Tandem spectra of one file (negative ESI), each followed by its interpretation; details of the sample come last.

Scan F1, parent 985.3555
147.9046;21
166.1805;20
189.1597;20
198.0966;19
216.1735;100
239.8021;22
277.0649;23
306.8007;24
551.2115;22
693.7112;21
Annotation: Unassigned.

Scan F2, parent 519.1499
59.0137;12 [C2H3O2-]
65.0032;12 [C4HO-]
69.0346;5 [C4H5O-]
71.0137;5 [C3H3O2-]
85.0294;11 [C4H5O2-]
96.9600;8
97.0294;11 [C5H5O2-]
99.0086;5 [C4H3O3-]
108.0214;5
116.9285;7
121.0294;6 [C7H5O2-]
123.0451;8 [C7H7O2-]
125.0607;7 [C7H9O2-]
134.0372;29 [C8H6O2-•]
149.0606;23 [C9H9O2-]
149.9955;4
165.0191;57 [C8H5O4-]
185.0084;4 [C7H5O6-]
191.0187;5 [C6H7O7-]
210.0162;4
271.0251;23
299.0197;33
300.0255;3
300.0630;5
314.0428;34 [C16H10O7-•]
315.0491;20
315.0867;100 [C17H15O6-]
471.3127;11
Annotation: C25H27O12-; most likely C25H28O12 as [M-H]-. No structure assigned. (p = 0.99).
Possible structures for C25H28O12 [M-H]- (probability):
- COc1cc(O)c2c(c1)OC(c1ccc(OC3OC(COC(C)=O)C(O)C(O)C3O)c(OC)c1)CC2=O (in silico), p=0.13
- not listed, p=0.87

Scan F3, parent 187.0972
59.0138;100 [C2H3O2-]
59.9470;3
88.8820;3
99.0817;29 [C6H11O- loss of C3H4O3]
115.9208;3
125.0967;10 [C8H13O- loss of CH2O3]
127.0764;20 [C7H11O2- loss of C2H4O2]
145.0869;97 [C7H13O3- loss of C2H2O]
160.8793;3
187.0974;7 [precursor]
Annotation: The ion is C9H15O4-. (p = 1.00).

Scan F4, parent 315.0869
65.0032;24 [C4HO-]
89.0030;6
91.0189;5
97.0293;17 [C5H5O2-]
108.0216;12 [C6H4O2-•]
121.0293;17 [C7H5O2-]
123.0448;10 [C7H7O2-]
134.0370;94 [C8H6O2-•]
135.0430;4
149.0605;45 [C9H9O2-]
149.9953;7
151.0028;4
155.1075;7
165.0190;100 [C8H5O4-]
166.0227;4
179.0343;3 [C9H7O4-]
199.0980;5
210.0162;3
216.0476;6
243.0281;3
255.0301;4
271.0244;11
272.0267;4
285.0393;4 [C15H9O6- loss of C2H6]
299.0543;5
300.0256;24
300.0635;7
315.0872;69 [precursor]
Annotation: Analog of 5,7-dihydroxy-2-(4-hydroxy-3-methoxyphenyl)-2,3-dihydrochromen-4-one (COc1cc(C2CC(=O)c3c(O)cc(O)cc3O2)ccc1O); mass difference +14.0157, +CH2. Likely C17H16O6, observed as [M-H]-. The formula is firmer than the structure. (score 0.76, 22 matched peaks) May be an in-source fragment of F2.

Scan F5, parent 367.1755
71.0138;19 [C3H3O2-]
115.0035;10 [C4H3O4-]
251.1649;100 [C15H23O3-]
252.1685;5
367.1756;7 [precursor]
Annotation: C19H27O7-; most likely C19H28O7 as [M-H]-. No structure assigned. (p = 0.96).

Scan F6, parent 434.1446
107.0501;3
135.0449;93 [C8H7O2-]
175.1124;6 [C12H15O-]
191.1070;2
219.1024;100 [C13H15O3-]
220.1060;4
246.0892;2
263.0921;83 [C14H15O5-]
264.0943;3
284.1643;3
307.0817;4
328.1551;22 [C19H22NO4-]
372.1453;2
Annotation: C21H24NO9- fits the precursor and fragments; [M-H]- of C21H25NO9. Structure not assigned.

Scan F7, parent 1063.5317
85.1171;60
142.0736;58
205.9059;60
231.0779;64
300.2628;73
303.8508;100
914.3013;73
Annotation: Unassigned.

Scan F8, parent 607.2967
55.0189;3
58.0059;3
59.0138;100 [C2H3O2-]
71.0138;62 [C3H3O2-]
72.9932;5 [C2HO3-]
73.0295;3
83.0138;3
85.0294;13 [C4H5O2-]
87.0085;3
89.0243;72 [C3H5O3-]
95.0138;3
101.0242;39 [C4H5O3-]
113.0241;26 [C5H5O3-]
116.9283;4
119.0347;38 [C4H7O4-]
131.0348;5 [C5H7O4-]
143.0346;10 [C6H7O4-]
149.0455;4
161.0449;12 [C6H9O5-]
179.0556;29 [C6H11O6-]
399.2398;4
561.2908;53 [C27H45O12- loss of CH2O2]
562.2979;6
Annotation: The ion is C28H47O14-. (p = 0.98).

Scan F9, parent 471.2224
59.0138;100 [C2H3O2-]
65.0701;10
69.0348;34 [C4H5O-]
71.0139;40 [C3H3O2-]
73.0296;18 [C3H5O2-]
85.0295;13 [C4H5O2-]
89.0243;16 [C3H5O3-]
95.0141;13 [C5H3O2-]
96.9690;15
99.0091;19 [C4H3O3-]
99.9259;49
101.0245;19 [C4H5O3-]
113.9260;21
115.9209;56
116.9285;68
135.0453;15 [C8H7O2-]
180.1735;10
185.0094;28 [C7H5O6-]
245.1203;13
263.0922;26 [C14H15O5-]
329.1411;11
419.1561;13
Annotation: The ion is C23H35O10-. (p = 0.92).

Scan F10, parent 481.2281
55.0188;3 [C3H3O-]
57.0345;3 [C3H5O-]
59.0137;36 [C2H3O2-]
71.0137;43 [C3H3O2-]
73.0294;16 [C3H5O2-]
83.0136;7 [C4H3O2-]
85.0293;23 [C4H5O2-]
89.0239;6 [C3H5O3-]
95.0137;3 [C5H3O2-]
99.0084;7 [C4H3O3-]
101.0241;28 [C4H5O3-]
103.0396;4 [C4H7O3-]
113.0243;18 [C5H5O3-]
143.0343;2 [C6H7O4-]
159.0290;4 [C6H7O5-]
161.0453;19 [C6H9O5-]
289.1650;41 [C14H25O6-]
435.2229;100 [C20H35O10- loss of CH2O2]
436.2270;5
Annotation: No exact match. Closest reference: 1-Octen-3-yl primeveroside, C=CC(CCCCC)OC1OC(COC2OCC(O)C(O)C2O)C(O)C(O)C1O ([M+HCOO]- 467.2134), shifted by +14.0157 (+CH2). That gives C20H36O10 ([M+HCOO]-). Probably one more CH2 (methylated form or homolog); the site is not known.

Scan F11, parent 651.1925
64.0831;9
133.0292;28 [C8H5O2-]
135.0448;72 [C8H7O2-]
137.0236;9 [C7H5O3-]
161.0241;100 [C9H5O3-]
179.0346;89 [C9H7O4-]
216.8879;31
217.9953;9
422.2834;10
494.5744;9
Annotation: C30H35O16-; most likely C30H36O16 as [M-H]-. No structure assigned. (p = 0.95).

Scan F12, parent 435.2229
57.0345;6 [C3H5O-]
58.0059;4
59.0138;76 [C2H3O2-]
71.0137;100 [C3H3O2-]
73.0294;39 [C3H5O2-]
83.0137;14 [C4H3O2-]
85.0293;56 [C4H5O2-]
87.0085;7 [C3H3O3-]
89.0242;16 [C3H5O3-]
95.0137;8 [C5H3O2-]
97.0294;3
99.0086;16 [C4H3O3-]
101.0242;67 [C4H5O3-]
103.0398;6 [C4H7O3-]
113.0241;43 [C5H5O3-]
119.0347;5 [C4H7O4-]
125.0243;3
127.1123;2
131.0346;3
143.0345;6 [C6H7O4-]
159.0294;9 [C6H7O5-]
161.0451;57 [C6H9O5-]
163.0602;3
205.0362;3
205.0716;3
251.1651;3
289.1653;76 [C14H25O6-]
435.2236;59 [precursor]
Annotation: The ion is C20H35O10-. Likely class: Fatty Acyls. (p = 1.00) Co-elutes with F10, which gives this ion as a fragment: possibly formed in the source.

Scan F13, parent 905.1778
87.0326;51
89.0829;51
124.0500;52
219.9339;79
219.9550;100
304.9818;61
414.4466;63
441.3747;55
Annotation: Not annotated.

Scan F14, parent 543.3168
59.0138;100 [C2H3O2-]
71.0137;27 [C3H3O2-]
73.0293;7 [C3H5O2-]
83.0137;3 [C4H3O2-]
85.0294;11 [C4H5O2-]
87.0086;3 [C3H3O3-]
89.0243;13 [C3H5O3-]
95.0137;3 [C5H3O2-]
96.9599;11
99.0085;2 [C4H3O3-]
101.0242;16 [C4H5O3-]
113.0242;16 [C5H5O3-]
114.9340;2
119.0347;5 [C4H7O4-]
125.0242;2
161.0453;7 [C6H9O5-]
315.1810;3
395.2456;3
483.2953;11 [C26H43O8- loss of C2H4O2]
501.3063;11
Annotation: Level 3: related to the [M+HCOO]- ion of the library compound, C=C1C(OC2OC(CO)C(O)C(O)C2O)CC2C(C)(C)C(O)CCC2(C)C1CCC(C)=CCO, with +CH2 (+14.0157 Da). That gives C27H46O8 ([M+HCOO]-). Reads as one more CH2 (methylated form or homolog). The scaffold is a hypothesis. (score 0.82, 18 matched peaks).

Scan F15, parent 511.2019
59.0138;18 [C2H3O2-]
60.9932;8 [CHO3-]
69.0345;21 [C4H5O-]
71.0139;12 [C3H3O2-]
72.9931;6 [C2HO3-]
88.9879;45 [C2HO4-]
89.0243;17 [C3H5O3-]
96.9599;7
97.0293;11 [C5H5O2-]
99.0086;8 [C4H3O3-]
99.9256;7
115.9202;7
116.9285;10
123.0448;19 [C7H7O2-]
135.0449;78 [C8H7O2-]
137.0239;8 [C7H5O3-]
185.0091;18 [C7H5O6-]
191.0554;10 [C7H11O6-]
203.0199;21 [C7H7O7-]
207.1025;33 [C12H15O3-]
219.1024;77 [C13H15O3-]
233.0814;9 [C13H13O4-]
245.0816;8 [C14H13O4-]
263.0921;100 [C14H15O5-]
264.0950;5
289.0724;21
307.0833;6
325.0911;8
Annotation: Formula C20H34O12 ([M+HCOO]-), rings plus double bonds: 4. No structure assigned.

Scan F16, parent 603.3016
57.0345;2
58.0060;2
59.0138;100 [C2H3O2-]
71.0138;56 [C3H3O2-]
73.0294;16 [C3H5O2-]
83.0138;6 [C4H3O2-]
85.0295;16 [C4H5O2-]
87.0087;4
89.0244;38 [C3H5O3-]
95.0137;5 [C5H3O2-]
99.0088;3
99.9258;3
101.0243;31 [C4H5O3-]
113.0243;35 [C5H5O3-]
115.9207;6
116.9284;18
117.9286;2
119.0349;17 [C4H7O4-]
125.0244;3
131.0352;3
143.0348;6 [C6H7O4-]
149.0457;2
161.0454;11 [C6H9O5-]
179.0558;9 [C6H11O6-]
399.2393;2
543.2808;15 [C27H43O11- loss of C2H4O2]
561.2904;15 [C27H45O12- loss of C2H2O]
Annotation: The ion is C29H47O13-. (p = 0.99).

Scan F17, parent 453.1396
55.0188;3
59.0137;12 [C2H3O2-]
69.0345;100 [C4H5O-]
71.0137;2
72.9930;3
79.0188;8 [C5H3O-]
95.0139;3
97.0293;18 [C5H5O2-]
99.0087;26 [C4H3O3-]
113.0242;2
123.0087;3
141.0190;11 [C6H5O4-]
185.0089;82 [C7H5O6-]
203.0194;5 [C7H7O7-]
216.1946;3
223.1337;8 [C13H19O3-]
267.1232;11 [C14H19O5-]
453.1391;8 [precursor]
Annotation: C21H25O11-; most likely C21H26O11 as [M-H]-. No structure assigned. (p = 0.94).

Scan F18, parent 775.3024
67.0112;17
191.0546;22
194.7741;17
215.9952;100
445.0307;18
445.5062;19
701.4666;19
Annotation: Not annotated.

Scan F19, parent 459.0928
57.0345;4 [C3H5O-]
59.0138;100 [C2H3O2-]
71.0138;20 [C3H3O2-]
72.9930;3
73.0293;6 [C3H5O2-]
75.0086;6 [C2H3O3-]
83.0139;3
85.0294;32 [C4H5O2-]
87.0086;4
89.0244;5 [C3H5O3-]
95.0136;7 [C5H3O2-]
99.0085;8 [C4H3O3-]
101.0242;6 [C4H5O3-]
103.0034;3
113.0241;46 [C5H5O3-]
115.0034;2
117.0193;4
129.0190;3
161.0452;3
175.0243;9 [C6H7O6-]
191.0185;3
268.0372;73 [C15H8O5-•]
283.0607;76 [C16H11O5-]
284.0640;2
399.2386;3
Annotation: C22H19O11-; most likely C22H20O11 as [M-H]-. No structure assigned. Likely class: Flavonoids. (p = 0.99).
Possible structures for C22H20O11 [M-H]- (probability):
- Wogonoside, COc1c(OC2OC(C(=O)O)C(O)C(O)C2O)cc(O)c2c(=O)cc(-c3ccccc3)oc12, p=0.20
- Oroxyloside, COc1c(OC2OC(C(=O)O)C(O)C(O)C2O)cc2oc(-c3ccccc3)cc(=O)c2c1O, p=0.09
- COc1c(O)c(OC2OC(C(=O)O)C(O)C(O)C2O)cc2oc(-c3ccccc3)cc(=O)c12, p=0.04
- not listed, p=0.67

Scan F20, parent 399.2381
55.0188;7 [C3H3O-]
57.0345;11 [C3H5O-]
59.0138;50 [C2H3O2-]
71.0138;100 [C3H3O2-]
73.0294;38 [C3H5O2-]
83.0138;16 [C4H3O2-]
85.0295;56 [C4H5O2-]
87.0087;6 [C3H3O3-]
89.0243;9 [C3H5O3-]
95.0138;10 [C5H3O2-]
99.0088;21 [C4H3O3-]
101.0244;79 [C4H5O3-]
113.0245;57 [C5H5O3-]
123.0451;17 [C7H7O2-]
135.0448;5 [C8H7O2-]
143.0346;5 [C6H7O4-]
159.0304;9 [C6H7O5-]
161.0454;60 [C6H9O5-]
165.0910;8 [C10H13O2-]
205.0353;4 [C7H9O7-]
207.1023;20 [C12H15O3-]
216.0255;7
219.1017;9 [C13H15O3-]
247.0968;8
265.1089;12
283.1552;6 [C15H23O5-]
355.1399;27
399.2391;86 [precursor]
Annotation: C21H35O7-; most likely C21H36O7 as [M-H]-. No structure assigned. Likely class: Prenol lipids. (p = 0.95).

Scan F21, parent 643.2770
122.0609;90 [C7H8NO-]
152.0715;100 [C8H10NO2-]
222.2247;27
239.1195;22 [C15H15N2O-]
265.0925;17 [C10H17O8-]
279.1131;29 [C17H15N2O2-]
402.1837;26
444.1960;19 [C31H26NO2-]
472.5675;16
488.1857;21 [C32H26NO4-]
489.1902;44 [C29H29O7-]
567.2652;27
611.2491;50 [C34H35N4O7- loss of CH4O]
Annotation: C35H39N4O8-; most likely C35H40N4O8 as [M-H]-. No structure assigned. Likely class: Tetrapyrroles and derivatives. (p = 0.95).
Possible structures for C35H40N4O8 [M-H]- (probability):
- C=CC1=C(C)C(Cc2[nH]c(C3c4[nH]c(Cc5[nH]c(C=O)c(C)c5CCO)c(C)c4C(=O)C3C(=O)OC)c(CCC(=O)O)c2C)NC1=O, p=0.29
- not listed, p=0.71

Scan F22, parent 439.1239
59.0138;11 [C2H3O2-]
99.0087;18 [C4H3O3-]
135.0450;7 [C8H7O2-]
161.0240;6 [C9H5O3-]
162.0321;6
163.0397;12 [C9H7O3-]
175.0392;3
175.1122;3
191.0348;5 [C10H7O4-]
203.1072;2
216.7789;4
219.1024;30 [C13H15O3-]
220.0373;19 [C11H8O5-•]
221.0451;11 [C11H9O5-]
232.0728;4
246.0882;6
247.0971;99 [C14H15O4-]
252.0263;6
259.0969;9 [C15H15O4-]
261.1115;4
287.0916;5 [C16H15O5-]
305.1025;100 [C16H17O6-]
306.1059;3
310.0689;19 [C14H14O8-•]
342.0583;12 [C14H14O10-•]
395.1340;91 [C19H23O9- loss of CO2]
396.1394;3
439.1239;92 [precursor]
Annotation: C20H23O11-; most likely C20H24O11 as [M-H]-. No structure assigned. (p = 0.92).
